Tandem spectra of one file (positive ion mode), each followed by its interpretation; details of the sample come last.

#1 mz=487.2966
319.1096:20[C17H20O4P+] 375.1719:100[C21H28O4P+] 431.2343:11[C25H36O4P+ (loss of C4H8)]
Interpretation: Likely formula C29H43O4P ([M+H]+, ion C29H44O4P+). (p = 0.93). RT = 608 s.
Ranked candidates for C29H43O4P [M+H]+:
0.44 CC(C)(C)c1cc2c(c(C(C)(C)C)c1)OP(=O)(O)Oc1c(cc(C(C)(C)C)cc1C(C)(C)C)C2
0.04 CC(C)(C)c1ccc2c(C(C)(C)C)c1Cc1c(C(C)(C)C)ccc(c1C(C)(C)C)OP(=O)(O)O2
0.04 COP1(=O)Oc2c(cc(C(C)(C)C)cc2C(C)(C)C)-c2cc(C(C)(C)C)cc(C(C)(C)C)c2O1
0.04 CC(C)(C)c1cc2c(c(C(C)(C)C)c1)Cc1c(cc(C(C)(C)C)cc1C(C)(C)C)OP(=O)(O)O2
0.44 other

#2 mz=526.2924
91.0544:11[C7H7+] 93.0700:13[C7H9+] 95.0857:9[C7H11+] 105.0700:9[C8H9+] 107.0857:8[C8H11+] 119.0855:12[C9H11+] 131.0855:10[C10H11+] 133.1012:8[C10H13+] 145.1012:8[C11H13+] 385.2738:100[C25H37O3+]
Interpretation: LPE 22:6, C27H44NO7P, [M+H]+; lysophosphatidylethanolamine by its class-specific fragments. RT = 838 s

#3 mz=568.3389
104.1071:56[C5H14NO+] 184.0733:100[C5H15NO4P+] 550.3287:9[C30H49NO6P+ (loss of H2O)] 568.3392:10[precursor]
Interpretation: [M+H]+ of LPC 22:6, C30H50NO7P (rule-based lipid annotation). Double-bond position and branching are not determined. RT = 874 s

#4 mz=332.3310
119.0857:88[C9H11+] 212.2372:35[C14H30N+] 332.3313:100[precursor]
Interpretation: Composition C23H42N+; not identified further. Likely class: Benzene and substituted derivatives. (p = 1.00). RT = 874 s

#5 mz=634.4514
121.0648:22[C8H9O+] 131.0702:7[C6H11O3+] 133.0858:100[C6H13O3+] 147.0803:14[C10H11O+] 165.0909:26[C10H13O2+] 177.1119:23[C8H17O4+] 209.1168:10[C12H17O3+] 247.2053:52[C17H27O+] 273.2213:8[C19H29O+] 291.2317:79[C19H31O2+]
Interpretation: [M+NH4]+ of C33H60O10: Nonoxynol-9, CCCCCCCCCc1ccc(OCCOCCOCCOCCOCCOCCOCCOCCOCCO)cc1, or an isomer much like it. Likely class: Phenol ethers. (p = 0.97). RT = 875 s.
Ranked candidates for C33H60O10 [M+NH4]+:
0.26 Nonoxynol-9, CCCCCCCCCc1ccc(OCCOCCOCCOCCOCCOCCOCCOCCOCCO)cc1
0.07 CCC(C)CCC(CC)c1ccc(OCCOCCOCCOCCOCCOCCOCCOCCOCCO)cc1
0.06 CCC(C)CC(C)(CC)c1ccc(OCCOCCOCCOCCOCCOCCOCCOCCOCCO)cc1
0.05 CCCCCCC(C)(C)c1ccc(OCCOCCOCCOCCOCCOCCOCCOCCOCCO)cc1
0.56 other

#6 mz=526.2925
91.0544:9[C7H7+] 93.0700:12[C7H9+] 95.0856:8[C7H11+] 105.0700:10[C8H9+] 119.0855:11[C9H11+] 131.0856:11[C10H11+] 133.1012:9[C10H13+] 181.0258:15[C5H10O5P+] 354.2788:15[C24H36NO+] 385.2738:100[C25H37O3+]
Interpretation: [M+H]+ of LPE 22:6, C27H44NO7P (rule-based lipid annotation). RT = 898 s

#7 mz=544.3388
104.1072:56[C5H14NO+] 184.0734:100[C5H15NO4P+] 526.3294:10[C28H49NO6P+ (loss of H2O)] 544.3405:14[precursor]
Interpretation: Lipid: LPC 20:4 (C28H50NO7P, [M+H]+). The chain is known only by its carbons and double bonds. RT = 906 s

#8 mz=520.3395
104.1071:57[C5H14NO+] 184.0732:100[C5H15NO4P+] 502.3289:10[C26H49NO6P+ (loss of H2O)] 520.3392:18[precursor]
Interpretation: lysophosphatidylcholine; LPC 18:2; C26H50NO7P; [M+H]+. Double-bond position and branching are not determined. RT = 913 s

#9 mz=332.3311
91.0544:3[C7H7+] 119.0856:64[C9H11+] 136.1122:7[C9H14N+] 212.2372:18[C14H30N+] 214.2529:3[C14H32N+] 332.3311:100[precursor]
Interpretation: Composition C23H42N+; not identified further. Likely class: Benzene and substituted derivatives. (p = 1.00). RT = 936 s

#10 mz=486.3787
100.1122:9 121.0648:100[C8H9O+] 133.0858:65 147.0800:11[C10H11O+] 165.0909:71[C10H13O2+] 177.1125:9 209.1169:20[C12H17O3+] 247.2050:32[C17H27O+] 291.2314:20 315.1803:33[C16H27O6+]
Interpretation: Likely formula C27H48O6 ([M+NH4]+, ion C27H52NO6+). (p = 0.94). RT = 942 s

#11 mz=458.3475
100.1120:9 121.0647:100[C8H9O+] 133.0858:56 147.0803:12[C10H11O+] 165.0909:62[C10H13O2+] 177.1123:8 209.1170:12[C12H17O3+] 247.2054:42[C17H27O+] 291.2318:32 315.1792:12[C16H27O6+]
Interpretation: Composition C25H48NO6+; not identified further. (p = 0.95). RT = 950 s

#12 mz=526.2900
91.0544:16[C7H7+] 93.0700:24[C7H9+] 119.0855:19[C9H11+] 124.9996:18[C2H6O4P+] 131.0854:17[C10H11+] 133.0858:28 181.0256:34[C5H10O5P+] 184.0730:20[C5H15NO4P+] 341.3058:17[C21H41O3+] 385.2730:100[C25H37O3+]
Interpretation: Composition C27H45NO7P+; not identified further. (p = 0.99). RT = 968 s

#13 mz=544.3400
104.1071:52[C5H14NO+] 184.0733:100[C5H15NO4P+] 526.3287:12[C28H49NO6P+ (loss of H2O)] 544.3400:32[precursor]
Interpretation: Level 3: LPC 20:4 | C28H50NO7P | [M+H]+. RT = 973 s

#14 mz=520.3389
104.1071:53[C5H14NO+] 184.0732:100[C5H15NO4P+] 502.3287:10[C26H49NO6P+ (loss of H2O)] 520.3392:17[precursor]
Interpretation: lysophosphatidylcholine; LPC 18:2; C26H50NO7P; [M+H]+. The chain is known only by its carbons and double bonds. RT = 980 s

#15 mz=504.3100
363.2878:100[C23H39O3+] 486.3118:13 487.2997:14
Interpretation: lysophosphatidylethanolamine; LPE 20:3; C25H46NO7P; [M+H]+. The chain is known only by its carbons and double bonds. RT = 996 s

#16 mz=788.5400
95.0856:11[C7H11+] 97.1008:5[C7H13+] 109.1013:8[C8H13+] 123.1180:6 184.0732:100 265.2531:6[C18H33O+] 337.2691:5 350.2712:4 560.1285:5 603.5331:60[C39H71O4+]
Interpretation: phosphatidylserine; PS 36:2; C42H78NO10P; [M+H]+. RT = 1020 s

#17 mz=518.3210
104.1071:52[C5H14NO+] 146.9818:10[C2H5NaO4P+] 313.2739:6[C19H37O3+] 459.2480:100[C21H41NaO7P+ (loss of C3H9N)] 518.3215:8[precursor]
Interpretation: [M+Na]+ of LPC 16:0, C24H50NO7P. (p = 0.97). RT = 1051 s

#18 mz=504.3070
95.0855:6[C7H11+] 163.0155:5[C5H8O4P+] 174.1274:4[C12H16N+] 289.2526:5[C20H33O+] 332.2945:11[C22H38NO+] 363.2892:100[C23H39O3+] 445.2709:17[C23H42O6P+ (loss of C2H5NO)]
Interpretation: Fragments are those of a lysophosphatidylethanolamine. Mass fits LPE 20:3, C25H46NO7P, as [M+H]+. RT = 1052 s

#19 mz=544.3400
104.1070:57[C5H14NO+] 146.9817:20[C2H5NaO4P+] 184.0731:14 339.2893:10[C21H39O3+] 485.2631:100[C23H43NaO7P+ (loss of C3H9N)]
Interpretation: Likely formula C26H52NO7P ([M+Na]+, ion C26H52NNaO7P+). Likely class: Glycerophospholipids. (p = 0.94). RT = 1110 s

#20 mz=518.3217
104.1070:54[C5H14NO+] 146.9817:10[C2H5NaO4P+] 313.2735:7[C19H37O3+] 459.2479:100[C21H41NaO7P+ (loss of C3H9N)] 518.3200:8[precursor]
Interpretation: [M+Na]+ of LPC 16:0, C24H50NO7P. (p = 0.97). RT = 1117 s

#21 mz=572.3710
104.1071:49[C5H14NO+] 184.0732:100[C5H15NO4P+] 554.3602:9[C30H53NO6P+ (loss of H2O)] 572.3704:13[precursor]
Interpretation: LPC 22:4, C30H54NO7P, [M+H]+; lysophosphatidylcholine by its class-specific fragments. RT = 1139 s

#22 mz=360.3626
119.0856:100[C9H11+] 240.2686:35[C16H34N+] 360.3626:31[precursor]
Interpretation: Likely formula C25H46N ([M]+, ion C25H46N+). Likely class: Benzene and substituted derivatives. (p = 0.92). RT = 1144 s.
Ranked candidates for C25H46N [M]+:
0.51 (4-ethylphenyl)methyl-dimethyl-tetradecylazanium, CCCCCCCCCCCCCC[N+](C)(C)Cc1ccc(CC)cc1
0.49 other

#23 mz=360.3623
119.0856:77[C9H11+] 240.2687:22[C16H34N+] 242.2843:3[C16H36N+] 360.3625:100[precursor]
Interpretation: Composition C25H46N+; not identified further. Likely class: Benzene and substituted derivatives. (p = 1.00). RT = 1218 s

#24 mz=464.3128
292.2998:100[C20H38N+] 310.3104:49[C20H40NO+] 390.2767:13[C20H41NO4P+ (loss of C3H6O2)] 446.3028:22[C23H45NO5P+ (loss of H2O)] 464.3130:21[precursor]
Interpretation: [M+H]+ of LPE O-18:2, C23H46NO6P. (p = 0.95). RT = 1255 s

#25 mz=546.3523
104.1071:62[C5H14NO+] 146.9818:30[C2H5NaO4P+] 341.3051:22[C21H41O3+] 487.2794:100[C23H45NaO7P+ (loss of C3H9N)]
Interpretation: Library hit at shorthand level: LPC 18:0 | C26H54NO7P | [M+Na]+. The spectrum gives chain length, not branching or attachment site. RT = 1352 s

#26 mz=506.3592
95.0857:2 109.1014:2 124.9999:18[C2H6O4P+] 163.0155:27[C5H8O4P+] 181.0260:9[C5H10O5P+] 184.0733:7[C5H15NO4P+] 311.2948:3 447.2874:31[C23H44O6P+ (loss of C3H9N)] 448.2910:5 506.3603:100[precursor]
Interpretation: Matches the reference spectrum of LPC O-18:2: C26H52NO6P, ion [M+H]+. Class: ether lysophosphatidylcholine. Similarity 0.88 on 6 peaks. RT = 1360 s

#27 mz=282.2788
95.0857:16[C7H11+] 97.1013:22[C7H13+] 111.1169:16[C8H15+] 114.0914:18[C6H12NO+] 121.1013:13[C9H13+] 135.1169:20[C10H15+] 149.1325:17[C11H17+] 247.2419:42[C18H31+ (loss of H2O + NH3)] 265.2525:34[C18H33O+ (loss of NH3)] 282.2793:100[precursor]
Interpretation: [M+H]+ of FA 18:1 amide, C18H35NO; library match, given at the level the spectrum supports. Double-bond position and branching are not determined. RT = 1379 s

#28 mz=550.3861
104.1071:48[C5H14NO+] 184.0733:100[C5H15NO4P+] 532.3761:11[C28H55NO6P+ (loss of H2O)] 550.3861:18[precursor]
Interpretation: LPC 20:1, C28H56NO7P, [M+H]+; lysophosphatidylcholine by its class-specific fragments. The chain is known only by its carbons and double bonds. RT = 1390 s

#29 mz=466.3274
294.3152:100[C20H40N+] 312.3258:41[C20H42NO+] 392.2920:12[C20H43NO4P+ (loss of C3H6O2)] 448.3183:17[C23H47NO5P+ (loss of H2O)] 466.3284:16[precursor]
Interpretation: Likely formula C23H48NO6P ([M+H]+, ion C23H49NO6P+). Likely class: Glycerophospholipids. (p = 0.98). RT = 1497 s

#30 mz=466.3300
155.0104:5[C3H8O5P+] 294.3155:100[C20H40N+] 312.3262:56[C20H42NO+] 392.2924:15[C20H43NO4P+ (loss of C3H6O2)] 448.3188:43[C23H47NO5P+ (loss of H2O)] 466.3293:56[precursor]
Interpretation: Likely formula C23H48NO6P ([M+H]+, ion C23H49NO6P+). Likely class: Glycerophospholipids. (p = 0.98). RT = 1558 s

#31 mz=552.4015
104.1069:51[C5H14NO+] 184.0730:100[C5H15NO4P+] 534.3903:11[C28H57NO6P+ (loss of H2O)] 552.4008:18[precursor]
Interpretation: Fragments are those of a lysophosphatidylcholine. Mass fits LPC 20:0, C28H58NO7P, as [M+H]+. The spectrum gives chain length, not branching or attachment site. RT = 1679 s

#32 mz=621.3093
147.1174:32[C11H15+] 215.1438:20[C15H19O+] 223.0526:41[C11H12O3P+] 244.9984:27[C5H11O7P2+] 271.2068:32[C19H27O+] 279.1157:31 377.0930:22[C15H23O7P2+] 433.1554:100[C19H31O7P2+] 453.1243:22[C21H27O7P2+] 621.3127:75[precursor]
Interpretation: Likely formula C33H50O7P2 ([M+H]+, ion C33H51O7P2+). Likely class: Benzene and substituted derivatives. (p = 0.92). RT = 2000 s.
Ranked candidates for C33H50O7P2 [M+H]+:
0.30 CC(C)(C)c1ccc(OP2OCC3(CO2)COP(=O)(Oc2ccc(C(C)(C)C)cc2C(C)(C)C)OC3)c(C(C)(C)C)c1
0.04 CC(C)(C)c1ccc(OP2(=O)OCC3(CO2)COP(=O)(c2ccc(C(C)(C)C)cc2C(C)(C)C)OC3)c(C(C)(C)C)c1 (in silico)
0.66 other

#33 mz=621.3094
215.1429:10[C15H19O+] 223.0518:16[C11H12O3P+] 271.2057:18[C19H27O+] 279.1144:21[C15H20O3P+] 335.1769:11[C19H28O3P+] 377.0912:4[C15H23O7P2+] 433.1538:28[C19H31O7P2+] 453.1226:17[C21H27O7P2+] 509.1848:37[C25H35O7P2+] 621.3100:100[precursor]
Interpretation: Likely formula C33H50O7P2 ([M+H]+, ion C33H51O7P2+). (p = 0.96). RT = 2058 s.
Ranked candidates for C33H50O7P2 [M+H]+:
0.30 CC(C)(C)c1ccc(OP2OCC3(CO2)COP(=O)(Oc2ccc(C(C)(C)C)cc2C(C)(C)C)OC3)c(C(C)(C)C)c1
0.04 CC(C)(C)c1ccc(OP2(=O)OCC3(CO2)COP(=O)(c2ccc(C(C)(C)C)cc2C(C)(C)C)OC3)c(C(C)(C)C)c1 (in silico)
0.66 other

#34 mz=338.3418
95.0857:53[C7H11+] 97.1013:77[C7H13+] 111.1169:50[C8H15+] 114.0914:51[C6H12NO+] 121.1012:46[C9H13+] 135.1169:64[C10H15+] 149.1325:50[C11H17+] 303.3047:72[C22H39+ (loss of H2O + NH3)] 321.3151:50[C22H41O+ (loss of NH3)] 338.3417:100[precursor]
Interpretation: Likely formula C22H43NO ([M+H]+, ion C22H44NO+). Likely class: Fatty Acyls. (p = 0.94). RT = 2078 s

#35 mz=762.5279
184.0229:17 481.3303:5[C24H50O7P+] 577.5166:100[C37H69O4+] 621.5018:40[C38H70O4P+] 744.5482:7
Interpretation: PS 34:1, C40H76NO10P, [M+H]+; phosphatidylserine by its class-specific fragments. Sum composition; the individual chains are not resolved. RT = 2163 s

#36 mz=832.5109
91.0543:32[C7H7+] 95.0855:29[C7H11+] 119.0854:46[C9H11+] 133.1012:35[C10H13+] 184.0730:99 203.1787:38[C15H23+] 355.0696:56[C18H13NO7+•] 361.2734:56[C23H37O3+] 647.5009:100 745.4749:60
Interpretation: phosphatidylserine; PS 40:8; C46H74NO10P; [M+H]+. RT = 2270 s

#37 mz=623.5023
91.0543:81[C7H7+] 93.0700:57[C7H9+] 95.0856:100[C7H11+] 105.0700:55[C8H9+] 109.1013:67[C8H13+] 117.0699:53[C9H9+] 119.0855:56[C9H11+] 131.0855:74[C10H11+] 145.1011:43[C11H13+] 623.5026:72[precursor]
Interpretation: Likely formula C41H68O5 ([M+H-H2O]+, ion C41H67O4+). (p = 0.96). RT = 2299 s

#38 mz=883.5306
269.2263:25[C20H29+] 293.2261:30[C22H29+] 311.2369:66[C22H31O+] 313.2735:100[C19H37O3+] 367.2619:98 385.2732:13 623.5022:64 641.5145:11 796.4944:16 883.5204:9
Interpretation: [M+H]+ of PI 38:6, C47H79O13P. (p = 0.95). RT = 2309 s

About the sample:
Species: Mus musculus
MS platform: LTQ Orbitrap Velos
Study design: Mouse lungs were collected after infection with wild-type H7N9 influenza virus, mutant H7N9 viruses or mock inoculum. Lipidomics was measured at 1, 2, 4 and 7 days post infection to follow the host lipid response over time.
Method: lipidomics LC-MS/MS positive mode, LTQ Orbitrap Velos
Time: 2 days
Material: lung
Project: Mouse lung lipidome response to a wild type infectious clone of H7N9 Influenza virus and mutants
Keywords: omics, lipidomics, H7N9
